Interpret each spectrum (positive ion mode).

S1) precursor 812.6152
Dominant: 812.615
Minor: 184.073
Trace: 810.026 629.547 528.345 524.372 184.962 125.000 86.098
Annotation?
[M+H]+ of PC 38:3, C46H86NO8P (rule-based lipid annotation). RT 7.2 min.
Peaks: 125.000 C2H6O4P+; 184.073 C5H15NO4P+; 524.372 C26H55NO7P+; 812.615 C46H87NO8P+ precursor

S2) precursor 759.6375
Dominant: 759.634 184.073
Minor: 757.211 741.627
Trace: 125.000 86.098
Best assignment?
Fragments are those of a sphingomyelin. Mass fits SM 38:1;O2, C43H87N2O6P, as [M+H]+. Sum composition; the individual chains are not resolved. RT 7.2 min.
Peaks: 125.000 C2H6O4P+; 184.073 C5H15NO4P+; 741.627 C43H86N2O5P+ loss of H2O; 759.634 C43H88N2O6P+ precursor

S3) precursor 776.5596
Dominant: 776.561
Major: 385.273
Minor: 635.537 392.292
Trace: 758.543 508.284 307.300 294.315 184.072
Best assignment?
The ion is C45H79NO7P+. Likely class: Glycerophospholipids. Confidence 1.00. RT 7.2 min.
Peaks: 184.072 C9H12O4+•; 508.284 C27H43NO6P+; 776.561 C45H79NO7P+ precursor

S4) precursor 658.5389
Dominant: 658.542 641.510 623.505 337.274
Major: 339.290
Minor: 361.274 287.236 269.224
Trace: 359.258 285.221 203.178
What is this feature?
Fragments are those of a diacylglycerol. Mass fits DG 38:6, C41H68O5, as [M+NH4]+. RT 7.2 min.
Peaks: 285.221 C20H29O+; 287.236 C20H31O+; 337.274 C21H37O3+; 339.290 C21H39O3+; 359.258 C23H35O3+; 361.274 C23H37O3+; 623.505 C41H67O4+ loss of H2O + NH3; 641.510 C41H69O5+ loss of NH3; 658.542 C41H72NO5+ precursor

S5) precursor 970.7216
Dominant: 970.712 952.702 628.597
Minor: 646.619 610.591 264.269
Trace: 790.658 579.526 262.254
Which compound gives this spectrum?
C54H100NO13+; most likely C54H99NO13 as [M+H]+. No structure assigned. Confidence 0.99. RT 7.3 min.
Peaks: 264.269 C18H34N+; 610.591 C42H76NO+; 790.658 C48H88NO7+ loss of C6H12O6; 952.702 C54H98NO12+ loss of H2O; 970.712 C54H100NO13+ precursor

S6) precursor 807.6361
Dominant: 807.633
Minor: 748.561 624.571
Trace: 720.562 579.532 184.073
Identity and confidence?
Lipid SM 40:2;O2 (C45H89N2O6P, [M+Na]+); chains and positions are not fixed. Confidence 0.99. RT 7.3 min.
Peaks: 720.562 C41H80NNaO5P+ loss of C4H9NO; 748.561 C42H80NNaO6P+ loss of C3H9N; 807.633 C45H89N2NaO6P+ precursor

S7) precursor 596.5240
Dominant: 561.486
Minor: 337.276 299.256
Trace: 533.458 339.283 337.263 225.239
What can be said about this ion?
Best ion formula, uncertain: C36H70NO5+. RT 7.3 min.
Peaks: 299.256 C18H35O3+; 337.276 C21H37O3+; 533.458 C34H61O4+ loss of C2H9NO; 561.486 C36H65O4+ loss of H2O + NH3

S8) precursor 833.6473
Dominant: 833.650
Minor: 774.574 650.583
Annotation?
Lipid SM 42:3;O2 (C47H91N2O6P, [M+Na]+); chains and positions are not fixed. Confidence 0.97. RT 7.4 min.
Peaks: 774.574 C44H82NNaO6P+ loss of C3H9N; 833.650 C47H91N2NaO6P+ precursor

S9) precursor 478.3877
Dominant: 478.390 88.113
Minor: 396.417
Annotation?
The ion is C29H52NO4+. Confidence 0.97. RT 7.5 min.
Peaks: 88.113 C5H14N+; 478.390 C29H52NO4+ precursor

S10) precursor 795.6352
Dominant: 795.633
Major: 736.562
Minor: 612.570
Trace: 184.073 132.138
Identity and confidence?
C44H89N2NaO6P+; most likely C44H89N2O6P as [M+Na]+. No structure assigned. Confidence 0.95. RT 7.6 min.
Peaks: 132.138 C7H18NO+; 736.562 C41H80NNaO6P+ loss of C3H9N; 795.633 C44H89N2NaO6P+ precursor

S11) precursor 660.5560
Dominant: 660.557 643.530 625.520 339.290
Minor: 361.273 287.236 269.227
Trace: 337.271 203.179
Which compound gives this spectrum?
Head-group and chain ions give diacylglycerol: DG 18:1_20:4, C41H70O5, [M+NH4]+. RT 7.6 min.
Peaks: 203.179 C15H23+; 269.227 C20H29+; 287.236 C20H31O+; 339.290 C21H39O3+; 361.273 C23H37O3+; 625.520 C41H69O4+ loss of H2O + NH3; 643.530 C41H71O5+ loss of NH3; 660.557 C41H74NO5+ precursor

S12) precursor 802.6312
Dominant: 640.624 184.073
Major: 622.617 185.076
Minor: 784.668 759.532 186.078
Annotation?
PC 37:1, C45H88NO8P, [M+H]+; phosphatidylcholine by its class-specific fragments. RT 7.6 min.
Peaks: 184.073 C5H15NO4P+; 640.624 C40H82NO4+ loss of C5H7O4P

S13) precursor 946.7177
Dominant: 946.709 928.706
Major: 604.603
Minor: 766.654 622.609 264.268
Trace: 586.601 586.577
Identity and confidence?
Tentative: Hex2Cer 18:1;O2/22:0 (C52H99NO13, [M+H]+). RT 7.7 min.
Peaks: 264.268 C18H34N+; 604.603 C40H78NO2+; 766.654 C46H88NO7+ loss of C6H12O6; 928.706 C52H98NO12+ loss of H2O; 946.709 C52H100NO13+ precursor

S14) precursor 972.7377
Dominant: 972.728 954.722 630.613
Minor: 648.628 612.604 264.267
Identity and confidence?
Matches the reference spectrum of Hex2Cer 18:1;O2/24:1: C54H101NO13, ion [M+H]+. RT 7.7 min.
Peaks: 264.267 C18H34N+; 954.722 C54H100NO12+ loss of H2O; 972.728 C54H102NO13+ precursor

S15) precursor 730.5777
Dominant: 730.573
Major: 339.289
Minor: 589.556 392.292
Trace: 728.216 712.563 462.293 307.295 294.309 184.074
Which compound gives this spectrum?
The ion is C41H81NO7P+. Likely class: Glycerophospholipids. Confidence 1.00. RT 7.8 min.
Peaks: 184.074 C5H15NO4P+; 339.289 C21H39O3+; 589.556 C39H73O3+ loss of C2H8NO4P; 712.563 C41H79NO6P+ loss of H2O; 730.573 C41H81NO7P+ precursor

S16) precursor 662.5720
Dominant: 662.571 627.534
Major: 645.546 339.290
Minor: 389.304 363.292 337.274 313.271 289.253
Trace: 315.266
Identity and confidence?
DG 38:4, C41H72O5, [M+NH4]+; diacylglycerol by its class-specific fragments. RT 7.9 min.
Peaks: 289.253 C20H33O+; 337.274 C21H37O3+; 339.290 C21H39O3+; 363.292 C26H37N+•; 389.304 C25H41O3+; 627.534 C41H71O4+ loss of H2O + NH3; 645.546 C41H73O5+ loss of NH3; 662.571 C41H76NO5+ precursor

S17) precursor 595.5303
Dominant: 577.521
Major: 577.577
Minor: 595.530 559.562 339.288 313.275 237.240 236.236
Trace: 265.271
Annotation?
C37H71O5+; most likely C37H70O5 as [M+H]+. No structure assigned. Confidence 1.00. RT 8.0 min.
Peaks: 313.275 C19H37O3+; 339.288 C21H39O3+; 577.521 C37H69O4+ loss of H2O; 595.530 C37H71O5+ precursor

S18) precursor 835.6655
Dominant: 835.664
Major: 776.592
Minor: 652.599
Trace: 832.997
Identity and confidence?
Lipid SM 42:2;O2 (C47H93N2O6P, [M+Na]+); chains and positions are not fixed. Confidence 0.99. RT 8.0 min.
Peaks: 776.592 C44H84NNaO6P+ loss of C3H9N; 835.664 C47H93N2NaO6P+ precursor

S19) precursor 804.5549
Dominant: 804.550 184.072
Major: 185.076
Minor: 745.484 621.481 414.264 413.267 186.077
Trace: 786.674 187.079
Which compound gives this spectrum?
C46H79NO8P+; most likely C46H78NO8P as [M+H]+. No structure assigned. Likely class: Glycerophospholipids. Confidence 0.94. RT 8.1 min.
Peaks: 184.072 C5H15NO4P+; 745.484 C43H70O8P+ loss of C3H9N; 804.550 C46H79NO8P+ precursor

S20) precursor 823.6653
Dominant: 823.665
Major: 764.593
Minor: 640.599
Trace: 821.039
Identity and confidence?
C46H93N2NaO6P+; most likely C46H93N2O6P as [M+Na]+. No structure assigned. Likely class: Sphingolipids. Confidence 0.99. RT 8.1 min.
Peaks: 764.593 C43H84NNaO6P+ loss of C3H9N; 823.665 C46H93N2NaO6P+ precursor

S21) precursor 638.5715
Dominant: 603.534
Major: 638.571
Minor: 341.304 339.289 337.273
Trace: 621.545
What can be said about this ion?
C39H76NO5+; most likely C39H72O5 as [M+NH4]+. No structure assigned. Confidence 0.97. RT 8.1 min.
Peaks: 337.273 C21H37O3+; 339.289 C21H39O3+; 341.304 C21H41O3+; 603.534 C39H71O4+ loss of H2O + NH3; 638.571 C39H76NO5+ precursor

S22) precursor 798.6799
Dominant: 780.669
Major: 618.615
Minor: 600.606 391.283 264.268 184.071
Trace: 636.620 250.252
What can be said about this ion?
C47H92NO8+; most likely C47H91NO8 as [M+H]+. No structure assigned. Confidence 0.99. RT 8.2 min.
Peaks: 250.252 C17H32N+; 264.268 C18H34N+; 391.283 C24H39O4+; 600.606 C41H78NO+ loss of C6H14O7; 618.615 C41H80NO2+ loss of C6H12O6; 780.669 C47H90NO7+ loss of H2O

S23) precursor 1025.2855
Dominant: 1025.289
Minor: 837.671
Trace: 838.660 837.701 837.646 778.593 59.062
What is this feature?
Unassigned. RT 8.3 min.

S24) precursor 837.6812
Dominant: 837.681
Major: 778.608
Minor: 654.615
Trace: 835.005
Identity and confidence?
Lipid SM 42:1;O2 (C47H95N2O6P, [M+Na]+); chains and positions are not fixed. Confidence 0.94. RT 8.4 min.
Peaks: 778.608 C44H86NNaO6P+ loss of C3H9N; 837.681 C47H95N2NaO6P+ precursor

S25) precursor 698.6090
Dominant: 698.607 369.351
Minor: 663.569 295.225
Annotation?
C45H80NO4+; most likely C45H76O4 as [M+NH4]+. No structure assigned. Confidence 0.99. RT 8.5 min.
Peaks: 295.225 C18H31O3+; 369.351 C27H45+; 663.569 C45H75O3+ loss of H2O + NH3; 698.607 C45H80NO4+ precursor

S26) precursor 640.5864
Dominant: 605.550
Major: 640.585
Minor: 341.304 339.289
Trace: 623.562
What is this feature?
C39H78NO5+; most likely C39H74O5 as [M+NH4]+. No structure assigned. Confidence 1.00. RT 8.5 min.
Peaks: 339.289 C21H39O3+; 341.304 C21H41O3+; 605.550 C39H73O4+ loss of H2O + NH3; 623.562 C39H75O5+ loss of NH3; 640.585 C39H78NO5+ precursor

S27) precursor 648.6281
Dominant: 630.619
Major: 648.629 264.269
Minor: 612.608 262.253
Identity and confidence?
C42H82NO3+; most likely C42H81NO3 as [M+H]+. No structure assigned. Confidence 0.99. RT 8.5 min.
Peaks: 262.253 C18H32N+; 264.269 C18H34N+; 612.608 C42H78NO+ loss of 2 H2O; 630.619 C42H80NO2+ loss of H2O; 648.629 C42H82NO3+ precursor

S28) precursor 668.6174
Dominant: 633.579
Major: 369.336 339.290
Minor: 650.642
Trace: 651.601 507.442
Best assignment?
Lipid: DG 18:1_20:0 (C41H78O5, [M+NH4]+). RT 8.5 min.
Peaks: 339.290 C21H39O3+; 369.336 C23H45O3+; 633.579 C41H77O4+ loss of H2O + NH3

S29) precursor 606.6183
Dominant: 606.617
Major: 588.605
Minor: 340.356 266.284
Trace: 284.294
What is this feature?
The ion is C40H80NO2+. Likely class: Sphingolipids. Confidence 1.00. RT 8.6 min.
Ranked candidates for C40H79NO2 [M+H]+: 0.43 N-[(E,2S,3R)-3-hydroxyoctadec-4-en-2-yl]docosanamide, CCCCCCCCCCCCCC=CC(O)C(C)NC(=O)CCCCCCCCCCCCCCCCCCCCC; 0.03 CCCCCCCCCCCCCC=CC(O)CCNC(=O)CCCCCCCCCCCCCCCCCCCCC (in silico); 0.03 CCCCCCCCCCCCCC=CCC(CO)NC(=O)CCCCCCCCCCCCCCCCCCCCC (in silico); 0.51 other
Peaks: 266.284 C18H36N+; 284.294 C18H38NO+; 340.356 C22H46NO+; 588.605 C40H78NO+ loss of H2O; 606.617 C40H80NO2+ precursor

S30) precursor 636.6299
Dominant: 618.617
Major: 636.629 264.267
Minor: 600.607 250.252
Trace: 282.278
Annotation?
Cer 41:1;O2, C41H81NO3, [M+H]+; ceramide by its class-specific fragments. RT 8.7 min.
Peaks: 250.252 C17H32N+; 264.267 C18H34N+; 282.278 C18H36NO+; 600.607 C41H78NO+ loss of 2 H2O; 618.617 C41H80NO2+ loss of H2O; 636.629 C41H82NO3+ precursor

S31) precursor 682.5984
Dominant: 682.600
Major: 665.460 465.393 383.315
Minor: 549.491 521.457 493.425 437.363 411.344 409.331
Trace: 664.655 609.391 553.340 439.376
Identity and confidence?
The ion is C41H80NO6+. Likely class: Glycerolipids. Confidence 0.99. RT 8.7 min.
Peaks: 383.315 C23H43O4+; 409.331 C25H45O4+; 411.344 C25H47O4+; 437.363 C27H49O4+; 439.376 C27H51O4+; 465.393 C29H53O4+; 493.425 C31H57O4+ loss of C10H23NO2; 521.457 C33H61O4+ loss of C8H19NO2; 682.600 C41H80NO6+ precursor

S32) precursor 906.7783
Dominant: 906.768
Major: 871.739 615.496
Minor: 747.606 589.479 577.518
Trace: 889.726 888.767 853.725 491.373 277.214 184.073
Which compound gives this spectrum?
Best ion formula, uncertain: C55H104NO8+. RT 8.8 min.
Peaks: 491.373 C30H51O5+; 577.518 C37H69O4+; 589.479 C37H65O5+; 853.725 C55H97O6+ loss of 2 H2O + NH3; 871.739 C55H99O7+ loss of H2O + NH3; 906.768 C55H104NO8+ precursor

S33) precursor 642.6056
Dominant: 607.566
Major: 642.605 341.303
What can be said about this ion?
Fragments are those of a diacylglycerol. Mass fits DG 18:0_18:0, C39H76O5, as [M+NH4]+. The spectrum gives chain length, not branching or attachment site. RT 8.8 min.
Peaks: 341.303 C21H41O3+; 607.566 C39H75O4+ loss of H2O + NH3; 642.605 C39H80NO5+ precursor

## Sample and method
Run type: pooled QC
Method: positive mode
Project: Metabolomics Workbench ST000753 - GNPS - Comparison of the metabolome and lipidome of wild type and mdx/mTR mice
Keywords: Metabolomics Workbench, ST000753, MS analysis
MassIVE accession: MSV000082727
